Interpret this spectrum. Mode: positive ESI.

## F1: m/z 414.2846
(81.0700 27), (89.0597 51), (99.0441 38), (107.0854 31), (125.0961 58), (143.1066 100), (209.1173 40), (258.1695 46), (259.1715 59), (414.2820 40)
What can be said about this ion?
The ion is C22H40NO6+. Confidence 0.99. Observed at 3.7 min.
Peak assignments: 414.2820: C22H40NO6+ (precursor); 258.1695: C13H24NO4+; 209.1173: C12H17O3+; 143.1066: C8H15O2+; 125.0961: C8H13O+; 107.0854: C8H11+; 99.0441: C5H7O2+; 81.0700: C6H9+

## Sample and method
Source given for the study: environmental samples
MS platform: Q Exactive
Preparation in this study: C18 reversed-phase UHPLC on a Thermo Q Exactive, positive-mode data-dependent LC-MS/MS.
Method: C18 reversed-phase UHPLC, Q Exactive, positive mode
Dataset: EMP 500 Metabolomics
MassIVE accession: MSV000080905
